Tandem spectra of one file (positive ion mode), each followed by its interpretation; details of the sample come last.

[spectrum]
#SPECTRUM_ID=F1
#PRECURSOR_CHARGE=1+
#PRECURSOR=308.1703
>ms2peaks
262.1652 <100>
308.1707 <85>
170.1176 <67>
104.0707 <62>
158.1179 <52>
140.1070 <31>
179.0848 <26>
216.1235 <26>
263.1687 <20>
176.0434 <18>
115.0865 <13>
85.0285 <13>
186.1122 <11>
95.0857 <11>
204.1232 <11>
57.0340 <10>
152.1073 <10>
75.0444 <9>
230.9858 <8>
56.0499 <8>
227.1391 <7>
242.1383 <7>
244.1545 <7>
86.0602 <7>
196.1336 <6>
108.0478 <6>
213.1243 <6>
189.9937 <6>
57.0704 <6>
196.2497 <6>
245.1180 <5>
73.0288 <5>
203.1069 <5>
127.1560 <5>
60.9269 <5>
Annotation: Ion formula C13H26NO7+; adduct and structure open. Class: Carboxylic acids and derivatives. RT = 29 s

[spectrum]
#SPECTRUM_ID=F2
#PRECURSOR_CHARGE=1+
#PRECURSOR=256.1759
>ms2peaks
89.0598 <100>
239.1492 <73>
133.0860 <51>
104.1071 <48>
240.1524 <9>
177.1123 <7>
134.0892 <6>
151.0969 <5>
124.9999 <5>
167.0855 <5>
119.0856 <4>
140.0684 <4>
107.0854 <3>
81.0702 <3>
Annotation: Ion formula C10H26NO6+; adduct and structure open. RT = 52 s

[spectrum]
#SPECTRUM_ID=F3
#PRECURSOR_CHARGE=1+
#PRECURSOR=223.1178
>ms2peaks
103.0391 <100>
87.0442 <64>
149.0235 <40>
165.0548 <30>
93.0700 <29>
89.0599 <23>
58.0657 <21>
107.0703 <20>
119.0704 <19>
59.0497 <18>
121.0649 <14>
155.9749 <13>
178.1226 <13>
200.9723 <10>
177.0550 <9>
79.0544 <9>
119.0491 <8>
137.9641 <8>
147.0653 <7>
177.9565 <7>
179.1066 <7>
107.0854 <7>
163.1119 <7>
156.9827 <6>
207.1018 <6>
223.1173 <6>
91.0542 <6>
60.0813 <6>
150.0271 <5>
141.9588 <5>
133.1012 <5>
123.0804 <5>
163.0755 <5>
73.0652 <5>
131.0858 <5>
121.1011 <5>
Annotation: Ion C9H19O6+, likely [M+H]+ of C9H18O6; structure open. RT = 56 s

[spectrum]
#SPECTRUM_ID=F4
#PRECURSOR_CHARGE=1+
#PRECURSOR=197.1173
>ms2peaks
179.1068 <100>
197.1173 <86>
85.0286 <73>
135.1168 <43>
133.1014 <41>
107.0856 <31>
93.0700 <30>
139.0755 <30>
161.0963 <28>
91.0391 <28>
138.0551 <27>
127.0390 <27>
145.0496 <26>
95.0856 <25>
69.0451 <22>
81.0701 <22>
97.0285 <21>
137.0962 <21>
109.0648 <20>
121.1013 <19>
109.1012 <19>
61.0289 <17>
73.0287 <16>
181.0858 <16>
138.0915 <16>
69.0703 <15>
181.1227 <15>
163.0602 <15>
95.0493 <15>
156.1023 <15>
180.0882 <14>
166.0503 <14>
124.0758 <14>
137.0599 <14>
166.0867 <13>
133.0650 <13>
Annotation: Fragments: 179.1068 C11H15O2+, 135.1168 C10H15+, 85.0286 C4H5O2+. The ion is best explained as C11H17O3+. RT = 57 s

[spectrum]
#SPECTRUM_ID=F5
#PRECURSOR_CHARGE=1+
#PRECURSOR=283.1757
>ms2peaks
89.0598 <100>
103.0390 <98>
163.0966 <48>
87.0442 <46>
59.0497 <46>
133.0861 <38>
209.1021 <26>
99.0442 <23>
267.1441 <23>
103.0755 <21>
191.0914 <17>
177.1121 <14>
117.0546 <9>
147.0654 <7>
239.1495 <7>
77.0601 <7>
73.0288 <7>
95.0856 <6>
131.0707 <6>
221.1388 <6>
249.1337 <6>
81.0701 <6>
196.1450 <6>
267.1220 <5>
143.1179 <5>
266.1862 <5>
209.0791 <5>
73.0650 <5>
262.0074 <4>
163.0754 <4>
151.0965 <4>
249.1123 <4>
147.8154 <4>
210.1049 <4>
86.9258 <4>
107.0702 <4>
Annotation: Fragment formulas: 163.0966 C7H15O4+, 103.0390 C4H7O3+, 89.0598 C4H9O2+, 87.0442 C4H7O2+. Ion C12H27O7+, likely [M+H]+ of C12H26O7; structure open. RT = 72 s.
Ranked candidates for C12H26O7 [M+H]+: Hexaethylene glycol, OCCOCCOCCOCCOCCOCCO: 30%; COCOCCOCCOCCOCCOCCO (in silico): 3%; something else: 67%

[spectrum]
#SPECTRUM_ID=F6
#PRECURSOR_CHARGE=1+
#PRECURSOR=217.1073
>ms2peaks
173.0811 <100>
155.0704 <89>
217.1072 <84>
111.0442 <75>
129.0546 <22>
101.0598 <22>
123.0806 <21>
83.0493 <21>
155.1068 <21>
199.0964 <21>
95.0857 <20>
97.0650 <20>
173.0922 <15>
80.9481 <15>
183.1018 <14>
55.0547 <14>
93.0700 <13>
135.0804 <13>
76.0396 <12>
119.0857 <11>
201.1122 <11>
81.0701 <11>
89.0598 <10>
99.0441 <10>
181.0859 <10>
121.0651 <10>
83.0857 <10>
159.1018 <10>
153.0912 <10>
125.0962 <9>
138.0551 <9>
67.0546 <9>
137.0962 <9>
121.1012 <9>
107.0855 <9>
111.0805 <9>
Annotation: Best ion formula, uncertain: C10H17O5+. RT = 75 s

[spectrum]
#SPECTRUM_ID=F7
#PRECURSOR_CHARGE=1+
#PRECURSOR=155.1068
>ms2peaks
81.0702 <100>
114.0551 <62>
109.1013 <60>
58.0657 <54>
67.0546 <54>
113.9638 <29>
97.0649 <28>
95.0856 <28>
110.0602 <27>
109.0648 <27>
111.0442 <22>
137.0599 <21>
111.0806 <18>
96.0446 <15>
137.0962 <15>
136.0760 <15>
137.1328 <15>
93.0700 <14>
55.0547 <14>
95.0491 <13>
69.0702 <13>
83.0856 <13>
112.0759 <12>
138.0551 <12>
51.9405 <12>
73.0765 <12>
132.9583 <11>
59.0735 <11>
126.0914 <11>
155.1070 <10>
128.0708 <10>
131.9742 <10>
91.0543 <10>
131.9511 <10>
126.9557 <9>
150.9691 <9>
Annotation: Assigned ions: 109.1013 C8H13+, 97.0649 C6H9O+, 81.0702 C6H9+, 67.0546 C5H7+. Ion C9H15O2+, likely [M+H]+ of C9H14O2; structure open. RT = 113 s

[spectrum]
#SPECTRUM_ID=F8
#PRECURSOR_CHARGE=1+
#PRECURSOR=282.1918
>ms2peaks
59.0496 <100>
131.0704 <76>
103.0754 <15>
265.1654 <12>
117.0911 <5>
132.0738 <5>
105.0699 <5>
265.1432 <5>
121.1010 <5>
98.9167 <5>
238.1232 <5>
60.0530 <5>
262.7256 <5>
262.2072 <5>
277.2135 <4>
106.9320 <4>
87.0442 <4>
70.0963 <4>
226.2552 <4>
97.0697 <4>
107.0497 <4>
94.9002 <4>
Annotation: Fragments: 131.0704 C6H11O3+, 59.0496 C3H7O+. Ion C12H28NO6+, likely [M+NH4]+ of C12H24O6; structure open. RT = 130 s

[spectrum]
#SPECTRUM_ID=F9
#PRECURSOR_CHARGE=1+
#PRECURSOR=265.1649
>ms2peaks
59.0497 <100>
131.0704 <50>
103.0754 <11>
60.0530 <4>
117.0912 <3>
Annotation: Ion C12H25O6+, likely [M+H]+ of C12H24O6; structure open. RT = 135 s.
Ranked candidates for C12H24O6 [M+H]+: CC(O)COC(C)COC(C)COC(C)C(=O)O (in silico): 16%; 2-[2-(2-hydroxypropoxy)propoxy]propyl 2-hydroxypropanoate, CC(O)COC(C)COC(C)COC(=O)C(C)O: 11%; CC(CO)OCC(C)OCC(C)OCC(O)C=O: 3%; something else: 70%

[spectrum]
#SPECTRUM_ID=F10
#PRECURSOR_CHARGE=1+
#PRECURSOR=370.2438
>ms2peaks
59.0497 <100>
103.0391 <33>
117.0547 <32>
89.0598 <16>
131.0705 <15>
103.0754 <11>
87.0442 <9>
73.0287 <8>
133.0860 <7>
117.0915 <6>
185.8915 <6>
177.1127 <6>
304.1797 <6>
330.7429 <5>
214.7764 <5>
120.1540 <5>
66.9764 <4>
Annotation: Ion C16H36NO8+, likely [M+NH4]+ of C16H32O8; structure open. Class: Carboxylic acids and derivatives. RT = 163 s.
Ranked candidates for C16H32O8 [M+NH4]+: CC(C)(C)OC(=O)COCCOCCOCCOCCOCCO: 19%; something else: 81%

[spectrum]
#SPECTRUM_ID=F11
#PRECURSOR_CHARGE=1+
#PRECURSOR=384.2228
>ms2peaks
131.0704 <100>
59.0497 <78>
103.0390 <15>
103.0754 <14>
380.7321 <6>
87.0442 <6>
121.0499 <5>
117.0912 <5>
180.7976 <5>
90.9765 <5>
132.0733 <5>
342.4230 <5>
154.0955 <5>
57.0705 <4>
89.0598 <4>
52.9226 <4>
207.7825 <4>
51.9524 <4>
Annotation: Peaks explained: 131.0704 C6H11O3+, 103.0390 C4H7O3+, 59.0497 C3H7O+. Ion C16H34NO9+, likely [M+NH4]+ of C16H30O9; structure open. Class: Carboxylic acids and derivatives. RT = 167 s.
Ranked candidates for C16H30O9 [M+NH4]+: CCOC(=O)COCCOCCOCCOCCOCC(=O)OCC: 49%; CC(C)(C)OC(=O)COCCOCCOCCOCCOCC(=O)O: 12%; CC(C)(C)OOC(=O)COCCOCCOCC(=O)OOC(C)(C)C: 6%; something else: 33%

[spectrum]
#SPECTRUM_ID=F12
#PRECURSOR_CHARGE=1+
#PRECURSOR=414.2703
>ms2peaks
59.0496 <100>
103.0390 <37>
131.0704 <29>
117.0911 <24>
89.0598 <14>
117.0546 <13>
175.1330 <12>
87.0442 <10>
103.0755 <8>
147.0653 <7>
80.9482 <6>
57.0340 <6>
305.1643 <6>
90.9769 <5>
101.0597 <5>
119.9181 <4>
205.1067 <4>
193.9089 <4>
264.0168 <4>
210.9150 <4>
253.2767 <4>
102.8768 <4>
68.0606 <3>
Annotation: Ion C18H40NO9+, likely [M+NH4]+ of C18H36O9; structure open. Class: Carboxylic acids and derivatives. RT = 167 s.
Ranked candidates for C18H36O9 [M+NH4]+: COC(=O)COCCOCCOCCOCCOCCOCCOC(C)C: 24%; COCCOCCOCCOCCOCCOCCOCC(=O)OC(C)C (in silico): 3%; something else: 73%

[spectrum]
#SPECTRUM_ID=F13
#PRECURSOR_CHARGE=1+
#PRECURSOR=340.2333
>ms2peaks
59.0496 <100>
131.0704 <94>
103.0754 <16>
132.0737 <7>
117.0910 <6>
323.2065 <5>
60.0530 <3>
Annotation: Fragment formulas: 131.0704 C6H11O3+, 103.0754 C5H11O2+, 59.0496 C3H7O+. Ion C15H34NO7+, likely [M+NH4]+ of C15H30O7; structure open. Class: Organooxygen compounds. RT = 168 s.
Ranked candidates for C15H30O7 [M+NH4]+: CC(O)COC(C)COC(C)COC(C)COC(C)C(=O)O (in silico): 17%; something else: 83%

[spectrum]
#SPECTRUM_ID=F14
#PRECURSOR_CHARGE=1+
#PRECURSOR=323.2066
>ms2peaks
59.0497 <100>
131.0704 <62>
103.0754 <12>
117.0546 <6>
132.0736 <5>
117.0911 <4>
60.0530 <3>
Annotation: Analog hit: PPG (5) | CC(O)COC(C)COC(C)COC(C)COC(C)CO | [M+H]+ | delta +13.9793 | +O -H2. Ion C15H31O7+, neutral C15H30O7. Likely change: CH2 oxidized to a carbonyl. The link is tentative. RT = 169 s

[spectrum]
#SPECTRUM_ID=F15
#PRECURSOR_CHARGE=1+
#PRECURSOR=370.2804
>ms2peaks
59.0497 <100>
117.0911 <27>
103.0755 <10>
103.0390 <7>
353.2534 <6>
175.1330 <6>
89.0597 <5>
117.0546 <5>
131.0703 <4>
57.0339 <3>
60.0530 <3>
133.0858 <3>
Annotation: Ion C17H40NO7+, likely [M+NH4]+ of C17H36O7; structure open. Class: Organooxygen compounds. RT = 171 s.
Ranked candidates for C17H36O7 [M+NH4]+: CC(O)COC(C)COC(C)COC(C)COC(C)COCCO (in silico): 10%; CC(CO)OCC(C)OCC(C)OCC(C)OCC(C)OCCO (in silico): 3%; something else: 87%

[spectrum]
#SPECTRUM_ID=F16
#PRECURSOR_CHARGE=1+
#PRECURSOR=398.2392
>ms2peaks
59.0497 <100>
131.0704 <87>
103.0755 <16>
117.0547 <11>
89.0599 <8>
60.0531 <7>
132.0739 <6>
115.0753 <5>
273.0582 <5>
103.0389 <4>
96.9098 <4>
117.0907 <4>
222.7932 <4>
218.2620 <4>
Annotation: Ion C17H36NO9+, likely [M+NH4]+ of C17H32O9; structure open. Class: Carboxylic acids and derivatives. RT = 188 s

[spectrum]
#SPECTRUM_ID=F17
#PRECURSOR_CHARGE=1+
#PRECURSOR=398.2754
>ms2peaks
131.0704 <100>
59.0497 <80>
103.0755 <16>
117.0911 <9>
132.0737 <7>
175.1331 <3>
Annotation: Ion C18H40NO8+, likely [M+NH4]+ of C18H36O8; structure open. RT = 194 s.
Ranked candidates for C18H36O8 [M+NH4]+: CC(O)COC(C)COC(C)COC(C)COC(C)COC(C)C(=O)O (in silico): 20%; CC(O)COC(C)COC(C)COC(C)C(=O)OC(C)COC(C)CO: 3%; something else: 77%

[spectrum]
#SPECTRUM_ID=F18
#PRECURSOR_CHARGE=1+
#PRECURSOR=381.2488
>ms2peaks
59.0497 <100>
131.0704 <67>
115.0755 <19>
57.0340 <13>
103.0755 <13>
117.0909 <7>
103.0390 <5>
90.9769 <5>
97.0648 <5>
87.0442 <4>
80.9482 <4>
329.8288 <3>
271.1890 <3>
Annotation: Ion C18H37O8+, likely [M+H]+ of C18H36O8; structure open. Class: Organooxygen compounds. RT = 196 s.
Ranked candidates for C18H36O8 [M+H]+: CC(O)COC(C)COC(C)COC(C)COC(C)COC(C)C(=O)O (in silico): 18%; CC(O)COC(C)COC(C)COC(C)C(=O)OC(C)COC(C)CO: 5%; CC(O)COC(C)COC(C)COC(C)COC(C)COCCC(=O)O: 3%; something else: 74%

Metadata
Sample origin: Homo sapiens
Acquired on: Q Exactive
Run details: material: human milk
